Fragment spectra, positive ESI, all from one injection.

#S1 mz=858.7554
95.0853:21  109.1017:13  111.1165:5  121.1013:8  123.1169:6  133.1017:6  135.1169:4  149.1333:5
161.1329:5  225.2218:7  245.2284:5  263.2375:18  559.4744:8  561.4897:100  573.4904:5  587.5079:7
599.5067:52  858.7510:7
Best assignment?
[M+NH4]+ of TG 51:4, C54H96O6 (rule-based lipid annotation). Retention time: 27.0 min.

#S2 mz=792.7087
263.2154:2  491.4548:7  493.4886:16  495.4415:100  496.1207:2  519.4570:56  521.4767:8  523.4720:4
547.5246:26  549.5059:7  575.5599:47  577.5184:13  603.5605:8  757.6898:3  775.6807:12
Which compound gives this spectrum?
C49H94NO6+; most likely C49H90O6 as [M+NH4]+. No structure assigned. Likely class: Glycerolipids. Retention time: 26.8 min.

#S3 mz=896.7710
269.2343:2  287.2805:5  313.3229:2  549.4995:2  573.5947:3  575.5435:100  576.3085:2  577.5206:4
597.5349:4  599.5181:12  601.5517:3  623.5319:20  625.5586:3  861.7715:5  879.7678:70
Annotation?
The ion is C57H102NO6+. Likely class: Glycerolipids. Retention time: 27.1 min.

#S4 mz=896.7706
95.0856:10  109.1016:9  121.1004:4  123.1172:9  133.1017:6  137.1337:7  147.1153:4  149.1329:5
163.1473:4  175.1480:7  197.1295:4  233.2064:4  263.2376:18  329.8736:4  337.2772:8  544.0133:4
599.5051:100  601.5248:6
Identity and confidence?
[M+NH4]+ of TG 54:6, C57H98O6 (rule-based lipid annotation). Retention time: 26.8 min.

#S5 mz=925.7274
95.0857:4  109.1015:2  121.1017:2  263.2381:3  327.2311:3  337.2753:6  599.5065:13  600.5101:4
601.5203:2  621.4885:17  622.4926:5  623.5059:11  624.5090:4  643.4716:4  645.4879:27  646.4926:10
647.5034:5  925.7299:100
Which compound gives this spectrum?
C59H98NaO6+; most likely C59H98O6 as [M+Na]+. No structure assigned. Likely class: Glycerolipids. Retention time: 26.7 min.

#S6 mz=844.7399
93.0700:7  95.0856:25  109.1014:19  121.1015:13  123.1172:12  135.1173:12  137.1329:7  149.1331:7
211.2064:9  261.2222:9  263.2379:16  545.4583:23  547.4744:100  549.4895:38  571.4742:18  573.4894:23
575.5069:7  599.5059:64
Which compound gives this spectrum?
Level 3: TG 50:4 | C53H94O6 | [M+NH4]+. Retention time: 26.8 min.

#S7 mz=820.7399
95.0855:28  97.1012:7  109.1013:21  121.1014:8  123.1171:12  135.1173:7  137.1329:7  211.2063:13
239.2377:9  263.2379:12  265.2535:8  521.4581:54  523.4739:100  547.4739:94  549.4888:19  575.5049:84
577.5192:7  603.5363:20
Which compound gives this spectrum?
triacylglycerol; TG 48:2; C51H94O6; [M+NH4]+. Retention time: 27.3 min.

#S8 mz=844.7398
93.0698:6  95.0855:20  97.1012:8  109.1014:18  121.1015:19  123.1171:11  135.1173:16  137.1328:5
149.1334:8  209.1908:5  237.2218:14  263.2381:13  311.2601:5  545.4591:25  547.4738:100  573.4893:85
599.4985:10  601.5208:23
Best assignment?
[M+NH4]+ of TG 50:4, C53H94O6 (rule-based lipid annotation). Retention time: 26.7 min.

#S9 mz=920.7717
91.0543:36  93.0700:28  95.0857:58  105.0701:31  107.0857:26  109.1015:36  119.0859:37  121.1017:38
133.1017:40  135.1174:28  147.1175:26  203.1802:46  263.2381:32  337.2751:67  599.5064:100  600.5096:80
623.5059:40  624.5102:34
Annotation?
Level 3: TG 56:8 | C59H98O6 | [M+NH4]+. Retention time: 26.7 min.

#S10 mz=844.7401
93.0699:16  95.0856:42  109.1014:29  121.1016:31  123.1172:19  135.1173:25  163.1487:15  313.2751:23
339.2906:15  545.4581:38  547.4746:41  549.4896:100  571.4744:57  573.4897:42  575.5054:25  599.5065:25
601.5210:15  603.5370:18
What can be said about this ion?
triacylglycerol; TG 50:4; C53H94O6; [M+NH4]+. Retention time: 27.0 min.

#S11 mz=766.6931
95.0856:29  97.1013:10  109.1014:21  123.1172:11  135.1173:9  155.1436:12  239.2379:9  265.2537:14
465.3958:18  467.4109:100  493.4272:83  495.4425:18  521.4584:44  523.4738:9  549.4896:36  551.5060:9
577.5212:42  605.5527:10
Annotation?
[M+NH4]+ of TG 44:1, C47H88O6 (rule-based lipid annotation). Sum composition; the individual chains are not resolved. Retention time: 26.7 min.

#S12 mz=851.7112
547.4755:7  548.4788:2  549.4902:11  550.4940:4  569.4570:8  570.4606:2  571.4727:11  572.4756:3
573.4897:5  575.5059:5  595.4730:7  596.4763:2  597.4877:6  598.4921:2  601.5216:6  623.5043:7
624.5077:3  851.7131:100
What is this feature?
C53H96NaO6+; most likely C53H96O6 as [M+Na]+. No structure assigned. Likely class: Glycerolipids. Retention time: 27.2 min.

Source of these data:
Mass spectrometer: LTQ Velos ETD
This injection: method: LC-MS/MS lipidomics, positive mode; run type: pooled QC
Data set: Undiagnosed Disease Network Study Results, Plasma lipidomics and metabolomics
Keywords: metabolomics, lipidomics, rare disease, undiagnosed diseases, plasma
